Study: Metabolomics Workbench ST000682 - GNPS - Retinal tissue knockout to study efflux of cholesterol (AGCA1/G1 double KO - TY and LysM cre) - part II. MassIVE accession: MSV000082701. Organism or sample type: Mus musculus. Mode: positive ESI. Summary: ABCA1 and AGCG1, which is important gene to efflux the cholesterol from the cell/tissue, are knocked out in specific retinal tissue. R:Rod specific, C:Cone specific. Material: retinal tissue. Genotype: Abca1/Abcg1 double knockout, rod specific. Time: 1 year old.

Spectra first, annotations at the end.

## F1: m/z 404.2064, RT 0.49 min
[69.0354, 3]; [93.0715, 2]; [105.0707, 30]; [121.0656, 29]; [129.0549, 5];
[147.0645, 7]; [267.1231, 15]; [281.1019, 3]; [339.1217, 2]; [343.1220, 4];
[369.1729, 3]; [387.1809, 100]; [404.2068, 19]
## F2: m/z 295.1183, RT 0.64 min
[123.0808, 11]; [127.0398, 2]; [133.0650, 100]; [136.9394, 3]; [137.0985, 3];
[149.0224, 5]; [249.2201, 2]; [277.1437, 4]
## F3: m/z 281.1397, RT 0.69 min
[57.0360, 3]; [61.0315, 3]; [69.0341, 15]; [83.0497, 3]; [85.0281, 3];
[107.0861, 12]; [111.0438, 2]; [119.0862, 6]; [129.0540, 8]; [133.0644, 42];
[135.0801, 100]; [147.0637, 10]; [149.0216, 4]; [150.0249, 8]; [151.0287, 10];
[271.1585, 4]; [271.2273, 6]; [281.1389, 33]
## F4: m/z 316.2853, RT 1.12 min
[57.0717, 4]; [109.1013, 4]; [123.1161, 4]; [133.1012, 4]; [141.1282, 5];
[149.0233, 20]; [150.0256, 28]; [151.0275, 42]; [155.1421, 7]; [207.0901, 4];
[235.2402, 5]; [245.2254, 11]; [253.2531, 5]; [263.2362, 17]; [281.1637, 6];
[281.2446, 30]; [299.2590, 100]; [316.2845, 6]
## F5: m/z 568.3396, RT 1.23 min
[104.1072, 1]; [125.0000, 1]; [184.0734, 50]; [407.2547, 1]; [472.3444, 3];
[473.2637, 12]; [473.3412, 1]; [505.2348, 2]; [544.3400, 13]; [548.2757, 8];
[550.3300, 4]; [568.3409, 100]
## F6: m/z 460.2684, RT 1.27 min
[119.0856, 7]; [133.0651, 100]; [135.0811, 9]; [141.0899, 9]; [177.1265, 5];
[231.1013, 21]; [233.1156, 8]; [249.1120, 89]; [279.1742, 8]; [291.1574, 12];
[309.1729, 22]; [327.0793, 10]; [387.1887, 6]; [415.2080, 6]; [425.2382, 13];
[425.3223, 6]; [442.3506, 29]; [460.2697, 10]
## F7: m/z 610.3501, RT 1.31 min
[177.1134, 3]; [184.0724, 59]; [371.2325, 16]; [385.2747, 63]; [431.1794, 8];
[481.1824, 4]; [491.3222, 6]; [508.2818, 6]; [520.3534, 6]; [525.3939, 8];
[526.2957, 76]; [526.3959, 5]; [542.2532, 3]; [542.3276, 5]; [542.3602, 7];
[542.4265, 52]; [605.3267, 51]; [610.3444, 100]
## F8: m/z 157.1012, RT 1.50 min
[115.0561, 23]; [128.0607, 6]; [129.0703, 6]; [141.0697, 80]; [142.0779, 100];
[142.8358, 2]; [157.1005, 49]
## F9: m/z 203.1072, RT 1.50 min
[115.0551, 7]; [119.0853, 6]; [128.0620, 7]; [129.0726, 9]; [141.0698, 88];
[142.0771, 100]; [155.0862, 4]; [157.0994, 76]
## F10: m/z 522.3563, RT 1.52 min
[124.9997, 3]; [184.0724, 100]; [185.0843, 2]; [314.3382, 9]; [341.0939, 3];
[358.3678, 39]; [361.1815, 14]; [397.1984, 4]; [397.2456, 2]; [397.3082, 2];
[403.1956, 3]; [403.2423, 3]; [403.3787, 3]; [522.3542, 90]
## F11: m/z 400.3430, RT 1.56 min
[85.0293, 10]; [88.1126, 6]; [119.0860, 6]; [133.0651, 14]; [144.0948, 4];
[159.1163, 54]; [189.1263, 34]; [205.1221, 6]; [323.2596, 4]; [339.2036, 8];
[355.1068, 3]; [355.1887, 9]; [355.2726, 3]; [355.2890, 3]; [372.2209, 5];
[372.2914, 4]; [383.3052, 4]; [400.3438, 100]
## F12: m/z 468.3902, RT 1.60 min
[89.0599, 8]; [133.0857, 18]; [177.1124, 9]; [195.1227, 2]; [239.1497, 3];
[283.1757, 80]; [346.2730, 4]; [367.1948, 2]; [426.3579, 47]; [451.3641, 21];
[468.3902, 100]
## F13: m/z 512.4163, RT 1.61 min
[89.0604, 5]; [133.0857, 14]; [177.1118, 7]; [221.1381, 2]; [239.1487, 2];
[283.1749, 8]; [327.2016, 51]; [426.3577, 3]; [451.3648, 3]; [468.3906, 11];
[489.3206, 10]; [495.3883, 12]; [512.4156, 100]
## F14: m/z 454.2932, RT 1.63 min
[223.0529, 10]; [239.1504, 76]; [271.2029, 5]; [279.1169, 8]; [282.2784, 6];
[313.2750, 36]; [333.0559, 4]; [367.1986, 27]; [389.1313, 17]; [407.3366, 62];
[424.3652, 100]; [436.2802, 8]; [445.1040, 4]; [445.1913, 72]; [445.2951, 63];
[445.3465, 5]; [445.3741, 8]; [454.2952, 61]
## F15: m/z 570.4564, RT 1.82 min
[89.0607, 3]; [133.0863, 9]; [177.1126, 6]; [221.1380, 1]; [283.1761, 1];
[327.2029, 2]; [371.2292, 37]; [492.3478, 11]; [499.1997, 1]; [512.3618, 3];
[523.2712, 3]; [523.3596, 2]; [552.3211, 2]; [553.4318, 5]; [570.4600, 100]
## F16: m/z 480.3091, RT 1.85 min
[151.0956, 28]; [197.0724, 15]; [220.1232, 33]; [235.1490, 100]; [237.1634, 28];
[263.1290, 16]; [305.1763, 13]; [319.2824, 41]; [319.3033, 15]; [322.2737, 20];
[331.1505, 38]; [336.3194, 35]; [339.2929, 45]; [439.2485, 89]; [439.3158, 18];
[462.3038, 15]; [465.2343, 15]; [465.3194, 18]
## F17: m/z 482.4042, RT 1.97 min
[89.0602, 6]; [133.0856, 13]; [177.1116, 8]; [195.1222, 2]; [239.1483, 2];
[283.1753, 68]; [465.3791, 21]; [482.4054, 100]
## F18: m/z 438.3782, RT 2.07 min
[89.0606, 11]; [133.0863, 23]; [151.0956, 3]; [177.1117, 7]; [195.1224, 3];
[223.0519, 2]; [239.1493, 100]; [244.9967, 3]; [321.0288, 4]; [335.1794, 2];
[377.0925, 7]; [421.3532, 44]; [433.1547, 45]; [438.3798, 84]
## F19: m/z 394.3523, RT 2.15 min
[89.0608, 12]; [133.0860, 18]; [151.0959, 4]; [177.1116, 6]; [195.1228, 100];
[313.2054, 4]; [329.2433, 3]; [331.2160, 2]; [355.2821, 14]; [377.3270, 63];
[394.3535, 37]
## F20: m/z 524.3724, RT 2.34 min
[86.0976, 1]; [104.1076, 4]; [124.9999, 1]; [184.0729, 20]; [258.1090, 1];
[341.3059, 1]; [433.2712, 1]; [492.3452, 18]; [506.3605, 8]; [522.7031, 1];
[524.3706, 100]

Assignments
F1 (404.2064): Likely formula C22H26O6 ([M+NH4]+, ion C22H30NO6+).
Structure candidates for C22H26O6 [M+NH4]+, most likely first: Cc1ccc(C2OC3COC(c4ccc(C)cc4)OC3C(C(O)CO)O2)cc1, p=0.47 | Cc1cccc(C2OC3COC(c4cccc(C)c4)OC3C(C(O)CO)O2)c1, p=0.06 | Cc1ccccc1C1OC2COC(c3ccccc3C)OC2C(C(O)CO)O1, p=0.05 | Cc1ccc(C2OCC(C3OC(c4ccc(C)cc4)OC3C(O)CO)O2)cc1, p=0.04 | other, p=0.38
Peak formulas, by exact mass: 404.2068 C22H30NO6+ (precursor) | 387.1809 C22H27O6+ (loss of NH3) | 267.1231 C14H19O5+ | 147.0645 C6H11O4+ | 129.0549 C6H9O3+ | 121.0656 C8H9O+ | 105.0707 C8H9+
F2 (295.1183): Ion formula C15H19O6+; adduct and structure open.
Peak formulas, by exact mass: 149.0224 C8H5O3+ | 133.0650 C9H9O+ | 123.0808 C8H11O+
F3 (281.1397): Ion formula C15H21O5+; adduct and structure open.
Peak formulas, by exact mass: 281.1389 C15H21O5+ (precursor) | 135.0801 C9H11O+ | 133.0644 C9H9O+ | 129.0540 C6H9O3+ | 119.0862 C9H11+ | 107.0861 C8H11+ | 69.0341 C4H5O+
F4 (316.2853): Likely formula C18H34O3 ([M+NH4]+, ion C18H38NO3+).
Structure candidates for C18H34O3 [M+NH4]+, most likely first: 10-Oxooctadecanoic acid, CCCCCCCCC(=O)CCCCCCCCC(=O)O, p=0.11 | FA 18:1+1O, CCCCCCCCC1OC1CCCCCCCC(=O)O, p=0.11 | 9-Oxooctadecanoic acid, CCCCCCCCCC(=O)CCCCCCCC(=O)O, p=0.10 | 12-Oxooctadecanoic acid, CCCCCCC(=O)CCCCCCCCCCC(=O)O, p=0.04 | 11-Oxooctadecanoic acid, CCCCCCCC(=O)CCCCCCCCCC(=O)O, p=0.04 | other, p=0.60
Peak formulas, by exact mass: 316.2845 C18H38NO3+ (precursor) | 299.2590 C18H35O3+ (loss of NH3) | 263.2362 C18H31O+ (loss of 2 H2O + NH3) | 253.2531 C17H33O+ (loss of CH5NO2) | 245.2254 C18H29+ (loss of H9NO3) | 155.1421 C10H19O+ | 141.1282 C9H17O+ | 133.1012 C10H13+ | 123.1161 C9H15+
F5 (568.3396): LPC 22:6, C30H50NO7P, [M+H]+; lysophosphatidylcholine by its class-specific fragments. Double-bond position and branching are not determined.
Peak formulas, by exact mass: 568.3409 C30H51NO7P+ (precursor) | 550.3300 C30H49NO6P+ (loss of H2O) | 473.2637 C24H42O7P+ (loss of C6H9N) | 472.3444 C29H46NO4+ (loss of CH5O3P) | 184.0734 C5H15NO4P+
F6 (460.2684): Ion formula C26H38NO6+; adduct and structure open.
Peak formulas, by exact mass: 460.2697 C26H38NO6+ (precursor) | 309.1729 C20H23NO2+• | 291.1574 C17H23O4+ | 279.1742 C20H23O+ | 249.1120 C14H17O4+ | 231.1013 C14H15O3+ | 177.1265 C12H17O+ | 135.0811 C9H11O+ | 133.0651 C9H9O+ | 119.0856 C9H11+
F7 (610.3501): Lipid: PC 24:6 (C32H52NO8P, [M+H]+). Only the total of carbons and double bonds is known.
Peak formulas, by exact mass: 610.3444 C32H53NO8P+ (precursor) | 542.3276 C28H49NO7P+ (loss of C4H4O) | 526.2957 C27H45NO7P+ (loss of C5H8O) | 520.3534 C30H51NO4P+ (loss of C2H2O4) | 508.2818 C27H43NO6P+ | 385.2747 C25H37O3+ | 371.2325 C20H36O4P+ | 184.0724 C5H15NO4P+
F8 (157.1012): Ion formula C12H13+; adduct and structure open.
Peak formulas, by exact mass: 157.1005 C12H13+ (precursor) | 142.0779 C11H10+• | 141.0697 C11H9+ (loss of CH4) | 129.0703 C10H9+ (loss of C2H4)
F9 (203.1072): Ion formula C13H15O2+; adduct and structure open.
Peak formulas, by exact mass: 142.0771 C11H10+• | 141.0698 C11H9+ (loss of C2H6O2) | 119.0853 C9H11+ (loss of C4H4O2) | 115.0551 C9H7+ (loss of C4H8O2)
F10 (522.3563): Ion formula C26H53NO7P+; adduct and structure open. Likely class: Glycerophospholipids.
Peak formulas, by exact mass: 522.3542 C26H53NO7P+ (precursor) | 358.3678 C22H48NO2+ | 184.0724 C5H15NO4P+
F11 (400.3430): Ion formula C23H46NO4+; adduct and structure open.
Peak formulas, by exact mass: 400.3438 C23H46NO4+ (precursor) | 323.2596 C20H35O3+ (loss of C3H11NO) | 205.1221 C13H17O2+ | 189.1263 C13H17O+ | 159.1163 C12H15+ | 133.0651 C9H9O+ | 119.0860 C9H11+ | 88.1126 C5H14N+ | 85.0293 C4H5O2+
F12 (468.3902): Likely formula C24H50O7 ([M+NH4]+, ion C24H54NO7+). Likely class: Organooxygen compounds.
Structure candidates for C24H50O7 [M+NH4]+, most likely first: Hexaethylene glycol monododecyl ether, CCCCCCCCCCCCOCCOCCOCCOCCOCCOCCO, p=0.45 | CCCCCCCCCCC(C)OCCOCCOCCOCCOCCOCCO (in silico), p=0.04 | CCCCCCCC(CCCC)OCCOCCOCCOCCOCCOCCO, p=0.03 | other, p=0.48
Peak formulas, by exact mass: 468.3902 C24H54NO7+ (precursor) | 451.3641 C24H51O7+ (loss of NH3) | 283.1757 C12H27O7+
F13 (512.4163): Likely formula C26H54O8 ([M+NH4]+, ion C26H58NO8+).
Structure candidates for C26H54O8 [M+NH4]+, most likely first: Dodecylheptaglycol, CCCCCCCCCCCCOCCOCCOCCOCCOCCOCCOCCO, p=0.18 | CCCCCCCCCCC(C)OCCOCCOCCOCCOCCOCCOCCO (in silico), p=0.07 | CCCCCCCC(CCCC)OCCOCCOCCOCCOCCOCCOCCO, p=0.06 | other, p=0.69
Peak formulas, by exact mass: 512.4156 C26H58NO8+ (precursor) | 495.3883 C26H55O8+ (loss of NH3) | 451.3648 C24H51O7+ (loss of C2H7NO) | 426.3577 C25H48NO4+ (loss of CH10O4) | 327.2016 C14H31O8+ | 283.1749 C12H27O7+ | 177.1118 C8H17O4+ | 133.0857 C6H13O3+ | 89.0604 C4H9O2+
F14 (454.2932): lysophosphatidylethanolamine; LPE 16:0; C21H44NO7P; [M+H]+. The spectrum gives chain length, not branching or attachment site.
Peak formulas, by exact mass: 454.2952 C21H45NO7P+ (precursor) | 436.2802 C21H43NO6P+ (loss of H2O) | 313.2750 C19H37O3+ | 282.2784 C18H36NO+
F15 (570.4564): Likely formula C29H60O9 ([M+NH4]+, ion C29H64NO9+).
Structure candidates for C29H60O9 [M+NH4]+, most likely first: CCCCCCCCCCCC(C)OCCOCCOCCOCCOCCOCCOCCOCCO, p=0.23 | CCCCCCCCCCCCCOCCOCCOCCOCCOCCOCCOCCOCCO, p=0.06 | CCCCCCC(CCCCCC)OCCOCCOCCOCCOCCOCCOCCOCCO (in silico), p=0.03 | other, p=0.68
Peak formulas, by exact mass: 570.4600 C29H64NO9+ (precursor) | 553.4318 C29H61O9+ (loss of NH3) | 371.2292 C16H35O9+ | 327.2029 C14H31O8+ | 177.1126 C8H17O4+ | 133.0863 C6H13O3+ | 89.0607 C4H9O2+
F16 (480.3091): lysophosphatidylethanolamine; LPE 18:1; C23H46NO7P; [M+H]+.
Peak formulas, by exact mass: 322.2737 C20H36NO2+ | 319.2824 C18H39O4+ | 263.1290 C15H19O4+ | 237.1634 C18H21+ | 235.1490 C18H19+ | 151.0956 C6H15O4+
F17 (482.4042): Likely formula C25H52O7 ([M+NH4]+, ion C25H56NO7+). Likely class: Organooxygen compounds.
Structure candidates for C25H52O7 [M+NH4]+, most likely first: CCCCCCCCCCCCCOCCOCCOCCOCCOCCOCCO, p=0.22 | CCCCCCCCCCCC(C)OCCOCCOCCOCCOCCOCCO (in silico), p=0.10 | other, p=0.68
Peak formulas, by exact mass: 482.4054 C25H56NO7+ (precursor) | 465.3791 C25H53O7+ (loss of NH3) | 283.1753 C12H27O7+
F18 (438.3782): Likely formula C23H48O6 ([M+NH4]+, ion C23H52NO6+). Likely class: Organooxygen compounds.
Structure candidates for C23H48O6 [M+NH4]+, most likely first: 2-[2-[2-[2-(2-tridecoxyethoxy)ethoxy]ethoxy]ethoxy]ethanol, CCCCCCCCCCCCCOCCOCCOCCOCCOCCO, p=0.16 | CCCCCCCCCCCC(C)OCCOCCOCCOCCOCCO (in silico), p=0.06 | other, p=0.78
Peak formulas, by exact mass: 438.3798 C23H52NO6+ (precursor) | 421.3532 C23H49O6+ (loss of NH3) | 239.1493 C10H23O6+
F19 (394.3523): Likely formula C21H44O5 ([M+NH4]+, ion C21H48NO5+). Likely class: Organooxygen compounds.
Structure candidates for C21H44O5 [M+NH4]+, most likely first: 2-[2-[2-(2-tridecoxyethoxy)ethoxy]ethoxy]ethanol, CCCCCCCCCCCCCOCCOCCOCCOCCO, p=0.26 | 2-[2-[2-[2-(11-methyldodecoxy)ethoxy]ethoxy]ethoxy]ethanol, CC(C)CCCCCCCCCCOCCOCCOCCOCCO, p=0.03 | other, p=0.71
Peak formulas, by exact mass: 394.3535 C21H48NO5+ (precursor) | 377.3270 C21H45O5+ (loss of NH3) | 195.1228 C8H19O5+ | 151.0959 C6H15O4+
F20 (524.3724): Lipid: LPC 18:0 (C26H54NO7P, [M+H]+).
Peak formulas, by exact mass: 524.3706 C26H55NO7P+ (precursor) | 506.3605 C26H53NO6P+ (loss of H2O) | 492.3452 C25H51NO6P+ (loss of CH4O) | 341.3059 C21H41O3+ | 184.0729 C5H15NO4P+ | 104.1076 C5H14NO+
